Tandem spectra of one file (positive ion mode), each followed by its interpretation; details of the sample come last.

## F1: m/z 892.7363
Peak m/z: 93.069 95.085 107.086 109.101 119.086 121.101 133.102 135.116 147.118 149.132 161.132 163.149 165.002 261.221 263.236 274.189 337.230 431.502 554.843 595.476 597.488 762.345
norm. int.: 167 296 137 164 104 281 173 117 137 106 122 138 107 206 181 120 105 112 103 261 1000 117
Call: triacylglycerol; TG 54:8; C57H94O6; [M+NH4]+. Retention 25.8 min.
Peak assignments: 93.069 = C7H9+ | 95.085 = C7H11+ | 107.086 = C8H11+ | 109.101 = C8H13+ | 119.086 = C9H11+ | 121.101 = C9H13+ | 135.116 = C10H15+ | 149.132 = C11H17+ | 161.132 = C12H17+ | 163.149 = C12H19+ | 261.221 = C18H29O+ | 263.236 = C18H31O+ | 597.488 = C39H65O4+

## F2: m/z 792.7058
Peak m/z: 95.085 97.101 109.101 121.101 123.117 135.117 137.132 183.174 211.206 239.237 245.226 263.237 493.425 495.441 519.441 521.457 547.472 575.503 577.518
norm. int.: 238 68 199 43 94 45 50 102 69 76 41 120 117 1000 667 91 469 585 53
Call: triacylglycerol; TG 46:2; C49H90O6; [M+NH4]+. Retention 26.5 min.
Peak assignments: 95.085 = C7H11+ | 97.101 = C7H13+ | 109.101 = C8H13+ | 121.101 = C9H13+ | 123.117 = C9H15+ | 135.117 = C10H15+ | 137.132 = C10H17+ | 183.174 = C12H23O+ | 211.206 = C14H27O+ | 239.237 = C16H31O+ | 245.226 = C18H29+ | 263.237 = C18H31O+ | 493.425 = C31H57O4+ | 495.441 = C31H59O4+ | 519.441 = C33H59O4+ | 521.457 = C33H61O4+ | 547.472 = C35H63O4+ | 575.503 = C37H67O4+ | 577.518 = C37H69O4+

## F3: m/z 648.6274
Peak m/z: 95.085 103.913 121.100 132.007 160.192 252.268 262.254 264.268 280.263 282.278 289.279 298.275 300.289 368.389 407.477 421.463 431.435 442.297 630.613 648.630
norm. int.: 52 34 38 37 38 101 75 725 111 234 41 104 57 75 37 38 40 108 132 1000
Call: Cer 18:1;O2/24:1, C42H81NO3, [M+H]+; ceramide by its class-specific fragments. Double-bond positions are not determined. Retention 24.3 min.
Peak assignments: 95.085 = C7H11+ | 121.100 = C9H13+ | 252.268 = C17H34N+ | 262.254 = C18H32N+ | 264.268 = C18H34N+ | 280.263 = C18H34NO+ | 282.278 = C18H36NO+ | 298.275 = C18H36NO2+ | 300.289 = C18H38NO2+ | 368.389 = C24H50NO+ | 648.630 = precursor

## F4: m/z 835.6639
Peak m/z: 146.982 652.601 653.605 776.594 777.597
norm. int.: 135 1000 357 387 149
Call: Likely formula C47H93N2O6P ([M+Na]+, ion C47H93N2NaO6P+). Retention 23.2 min.
Peak assignments: 146.982 = C2H5NaO4P+ | 776.594 = C44H84NNaO6P+ (C3H9N lost)

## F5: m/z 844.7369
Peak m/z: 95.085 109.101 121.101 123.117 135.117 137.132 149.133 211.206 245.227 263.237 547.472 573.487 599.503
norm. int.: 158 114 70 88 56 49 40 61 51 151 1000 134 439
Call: triacylglycerol; TG 50:4; C53H94O6; [M+NH4]+. Retention 26.6 min.
Peak assignments: 95.085 = C7H11+ | 109.101 = C8H13+ | 121.101 = C9H13+ | 123.117 = C9H15+ | 135.117 = C10H15+ | 137.132 = C10H17+ | 149.133 = C11H17+ | 211.206 = C14H27O+ | 245.227 = C18H29+ | 263.237 = C18H31O+ | 547.472 = C35H63O4+ | 573.487 = C37H65O4+ | 599.503 = C39H67O4+

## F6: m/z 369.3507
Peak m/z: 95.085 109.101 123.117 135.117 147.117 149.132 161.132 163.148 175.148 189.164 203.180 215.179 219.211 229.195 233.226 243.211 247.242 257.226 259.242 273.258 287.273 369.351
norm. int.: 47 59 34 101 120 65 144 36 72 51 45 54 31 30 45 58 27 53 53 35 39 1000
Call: Ion formula C27H45+; adduct and structure open. Retention 25.3 min.
Peak assignments: 95.085 = C7H11+ | 109.101 = C8H13+ | 123.117 = C9H15+ | 135.117 = C10H15+ | 147.117 = C11H15+ | 149.132 = C11H17+ | 161.132 = C12H17+ | 163.148 = C12H19+ | 175.148 = C13H19+ | 189.164 = C14H21+ | 203.180 = C15H23+ | 215.179 = C16H23+ | 219.211 = C16H27+ | 229.195 = C17H25+ | 233.226 = C17H29+ | 243.211 = C18H27+ | 247.242 = C18H31+ | 257.226 = C19H29+ | 259.242 = C19H31+ | 273.258 = C20H33+ (C7H12 lost) | 287.273 = C21H35+ (C6H10 lost) | 369.351 = precursor

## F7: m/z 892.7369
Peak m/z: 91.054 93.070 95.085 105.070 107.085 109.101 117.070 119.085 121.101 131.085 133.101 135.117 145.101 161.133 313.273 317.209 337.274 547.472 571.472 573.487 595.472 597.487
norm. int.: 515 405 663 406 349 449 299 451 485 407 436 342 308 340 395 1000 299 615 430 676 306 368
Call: triacylglycerol; TG 54:8; C57H94O6; [M+NH4]+. Retention 26.2 min.
Peak assignments: 91.054 = C7H7+ | 93.070 = C7H9+ | 95.085 = C7H11+ | 105.070 = C8H9+ | 107.085 = C8H11+ | 109.101 = C8H13+ | 117.070 = C9H9+ | 119.085 = C9H11+ | 121.101 = C9H13+ | 131.085 = C10H11+ | 133.101 = C10H13+ | 135.117 = C10H15+ | 145.101 = C11H13+ | 161.133 = C12H17+ | 313.273 = C19H37O3+ | 337.274 = C21H37O3+ | 547.472 = C35H63O4+ | 571.472 = C37H63O4+ | 573.487 = C37H65O4+ | 595.472 = C39H63O4+ | 597.487 = C39H65O4+

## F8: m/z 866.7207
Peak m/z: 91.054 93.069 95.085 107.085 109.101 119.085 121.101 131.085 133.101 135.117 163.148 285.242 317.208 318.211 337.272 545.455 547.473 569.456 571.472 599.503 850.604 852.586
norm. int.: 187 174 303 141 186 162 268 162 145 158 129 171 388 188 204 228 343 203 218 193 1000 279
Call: Level 3: TG 52:7 | C55H92O6 | [M+NH4]+. Retention 26.0 min.
Peak assignments: 91.054 = C7H7+ | 93.069 = C7H9+ | 95.085 = C7H11+ | 107.085 = C8H11+ | 109.101 = C8H13+ | 119.085 = C9H11+ | 121.101 = C9H13+ | 131.085 = C10H11+ | 133.101 = C10H13+ | 135.117 = C10H15+ | 163.148 = C12H19+ | 285.242 = C17H33O3+ | 337.272 = C21H37O3+ | 545.455 = C35H61O4+ | 547.473 = C35H63O4+ | 569.456 = C37H61O4+ | 571.472 = C37H63O4+ | 599.503 = C39H67O4+

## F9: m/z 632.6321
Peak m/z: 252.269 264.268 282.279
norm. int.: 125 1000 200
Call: Cer 18:1;O2/24:0, C42H83NO3, [M+H-H2O]+; ceramide by its class-specific fragments. Retention 25.3 min.
Peak assignments: 252.269 = C17H34N+ | 264.268 = C18H34N+ | 282.279 = C18H36NO+

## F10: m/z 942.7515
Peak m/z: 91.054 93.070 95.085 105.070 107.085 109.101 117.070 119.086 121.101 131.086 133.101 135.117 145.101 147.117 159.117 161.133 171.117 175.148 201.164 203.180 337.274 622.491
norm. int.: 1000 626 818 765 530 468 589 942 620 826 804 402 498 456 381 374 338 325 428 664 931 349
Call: Likely formula C61H96O6 ([M+NH4]+, ion C61H100NO6+). Retention 26.0 min.
Peak assignments: 91.054 = C7H7+ | 93.070 = C7H9+ | 95.085 = C7H11+ | 105.070 = C8H9+ | 107.085 = C8H11+ | 109.101 = C8H13+ | 117.070 = C9H9+ | 119.086 = C9H11+ | 121.101 = C9H13+ | 131.086 = C10H11+ | 133.101 = C10H13+ | 135.117 = C10H15+ | 145.101 = C11H13+ | 147.117 = C11H15+ | 159.117 = C12H15+ | 161.133 = C12H17+ | 171.117 = C13H15+ | 175.148 = C13H19+ | 201.164 = C15H21+ | 203.180 = C15H23+ | 337.274 = C21H37O3+

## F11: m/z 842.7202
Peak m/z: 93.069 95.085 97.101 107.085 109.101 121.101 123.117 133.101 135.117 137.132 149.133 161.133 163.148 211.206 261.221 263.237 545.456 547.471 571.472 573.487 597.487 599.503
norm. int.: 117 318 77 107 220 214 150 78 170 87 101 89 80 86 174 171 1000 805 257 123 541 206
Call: Level 3: TG 50:5 | C53H92O6 | [M+NH4]+. Retention 26.1 min.
Peak assignments: 93.069 = C7H9+ | 95.085 = C7H11+ | 97.101 = C7H13+ | 107.085 = C8H11+ | 109.101 = C8H13+ | 121.101 = C9H13+ | 123.117 = C9H15+ | 133.101 = C10H13+ | 135.117 = C10H15+ | 137.132 = C10H17+ | 149.133 = C11H17+ | 161.133 = C12H17+ | 163.148 = C12H19+ | 211.206 = C14H27O+ | 261.221 = C18H29O+ | 263.237 = C18H31O+ | 545.456 = C35H61O4+ | 547.471 = C35H63O4+ | 571.472 = C37H63O4+ | 573.487 = C37H65O4+ | 597.487 = C39H65O4+ | 599.503 = C39H67O4+

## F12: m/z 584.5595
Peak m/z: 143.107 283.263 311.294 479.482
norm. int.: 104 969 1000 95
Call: Ion formula C36H74NO4+; adduct and structure open. Retention 25.5 min.
Peak assignments: 143.107 = C8H15O2+ | 283.263 = C18H35O2+ | 311.294 = C20H39O2+ | 479.482 = C32H63O2+

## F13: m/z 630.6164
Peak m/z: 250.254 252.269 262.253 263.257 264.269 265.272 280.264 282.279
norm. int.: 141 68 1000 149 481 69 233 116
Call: Ion formula C42H80NO2+; adduct and structure open. Retention 24.4 min.
Peak assignments: 250.254 = C17H32N+ | 252.269 = C17H34N+ | 262.253 = C18H32N+ | 264.269 = C18H34N+ | 280.264 = C18H34NO+ | 282.279 = C18H36NO+

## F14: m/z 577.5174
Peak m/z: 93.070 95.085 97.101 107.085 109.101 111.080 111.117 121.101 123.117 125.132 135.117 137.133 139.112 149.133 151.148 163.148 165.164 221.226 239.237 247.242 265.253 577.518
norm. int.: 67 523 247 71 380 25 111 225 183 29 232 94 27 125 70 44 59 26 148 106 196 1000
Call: Ion formula C37H69O4+; adduct and structure open. Retention 23.2 min.
Peak assignments: 93.070 = C7H9+ | 95.085 = C7H11+ | 97.101 = C7H13+ | 107.085 = C8H11+ | 109.101 = C8H13+ | 111.080 = C7H11O+ | 111.117 = C8H15+ | 121.101 = C9H13+ | 123.117 = C9H15+ | 125.132 = C9H17+ | 135.117 = C10H15+ | 137.133 = C10H17+ | 139.112 = C9H15O+ | 149.133 = C11H17+ | 151.148 = C11H19+ | 163.148 = C12H19+ | 165.164 = C12H21+ | 221.226 = C16H29+ | 239.237 = C16H31O+ | 247.242 = C18H31+ | 265.253 = C18H33O+ | 577.518 = precursor

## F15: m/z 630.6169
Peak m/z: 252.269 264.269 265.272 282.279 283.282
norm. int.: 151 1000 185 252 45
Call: Cer 18:1;O2/24:1, C42H81NO3, [M+H-H2O]+; ceramide by its class-specific fragments. Retention 24.2 min.
Peak assignments: 252.269 = C17H34N+ | 264.269 = C18H34N+ | 282.279 = C18H36NO+

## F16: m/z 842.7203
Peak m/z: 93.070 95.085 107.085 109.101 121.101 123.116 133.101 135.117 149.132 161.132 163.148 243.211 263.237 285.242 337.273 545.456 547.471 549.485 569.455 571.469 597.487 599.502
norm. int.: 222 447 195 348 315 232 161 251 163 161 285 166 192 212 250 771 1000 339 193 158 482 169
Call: triacylglycerol; TG 50:5; C53H92O6; [M+NH4]+. Sum composition; the individual chains are not resolved. Retention 26.3 min.
Peak assignments: 93.070 = C7H9+ | 95.085 = C7H11+ | 107.085 = C8H11+ | 109.101 = C8H13+ | 121.101 = C9H13+ | 123.116 = C9H15+ | 133.101 = C10H13+ | 135.117 = C10H15+ | 149.132 = C11H17+ | 161.132 = C12H17+ | 163.148 = C12H19+ | 243.211 = C18H27+ | 263.237 = C18H31O+ | 285.242 = C17H33O3+ | 337.273 = C21H37O3+ | 545.456 = C35H61O4+ | 547.471 = C35H63O4+ | 549.485 = C35H65O4+ | 569.455 = C37H61O4+ | 571.469 = C37H63O4+ | 597.487 = C39H65O4+ | 599.502 = C39H67O4+

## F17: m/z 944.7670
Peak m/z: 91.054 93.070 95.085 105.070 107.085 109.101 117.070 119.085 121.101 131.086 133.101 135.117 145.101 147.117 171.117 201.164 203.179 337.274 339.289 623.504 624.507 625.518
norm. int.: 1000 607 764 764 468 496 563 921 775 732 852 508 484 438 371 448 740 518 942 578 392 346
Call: Likely formula C61H98O6 ([M+NH4]+, ion C61H102NO6+). Class: Glycerolipids. Retention 26.5 min.
Peak assignments: 91.054 = C7H7+ | 93.070 = C7H9+ | 95.085 = C7H11+ | 105.070 = C8H9+ | 107.085 = C8H11+ | 109.101 = C8H13+ | 117.070 = C9H9+ | 119.085 = C9H11+ | 121.101 = C9H13+ | 131.086 = C10H11+ | 133.101 = C10H13+ | 135.117 = C10H15+ | 145.101 = C11H13+ | 147.117 = C11H15+ | 171.117 = C13H15+ | 201.164 = C15H21+ | 203.179 = C15H23+ | 337.274 = C21H37O3+ | 339.289 = C21H39O3+ | 623.504 = C41H67O4+ | 625.518 = C41H69O4+

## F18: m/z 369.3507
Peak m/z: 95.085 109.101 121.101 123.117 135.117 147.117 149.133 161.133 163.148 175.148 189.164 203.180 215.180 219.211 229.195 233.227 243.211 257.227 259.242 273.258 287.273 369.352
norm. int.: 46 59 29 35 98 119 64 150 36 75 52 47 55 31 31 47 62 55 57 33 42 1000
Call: Ion formula C27H45+; adduct and structure open. Retention 25.6 min.
Peak assignments: 95.085 = C7H11+ | 109.101 = C8H13+ | 121.101 = C9H13+ | 123.117 = C9H15+ | 135.117 = C10H15+ | 147.117 = C11H15+ | 149.133 = C11H17+ | 161.133 = C12H17+ | 163.148 = C12H19+ | 175.148 = C13H19+ | 189.164 = C14H21+ | 203.180 = C15H23+ | 215.180 = C16H23+ | 219.211 = C16H27+ | 229.195 = C17H25+ | 233.227 = C17H29+ | 243.211 = C18H27+ | 257.227 = C19H29+ | 259.242 = C19H31+ | 273.258 = C20H33+ (C7H12 lost) | 287.273 = C21H35+ (C6H10 lost) | 369.352 = precursor

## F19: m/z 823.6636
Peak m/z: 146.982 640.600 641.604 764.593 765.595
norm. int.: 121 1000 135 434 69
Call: Likely formula C46H93N2O6P ([M+Na]+, ion C46H93N2NaO6P+). Retention 23.7 min.
Peak assignments: 146.982 = C2H5NaO4P+ | 764.593 = C43H84NNaO6P+ (C3H9N lost)

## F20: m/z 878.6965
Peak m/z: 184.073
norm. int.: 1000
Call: ether phosphatidylcholine; PC O-44:5; C52H96NO7P; [M+H]+. Retention 23.7 min.
Peak assignments: 184.073 = C5H15NO4P+

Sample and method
Sample origin: Homo sapiens
Sample metadata: material: plasma; method: LC-MS positive mode, Orbitrap Velos, CSH column; extract: modified Folch chloroform/methanol
Study: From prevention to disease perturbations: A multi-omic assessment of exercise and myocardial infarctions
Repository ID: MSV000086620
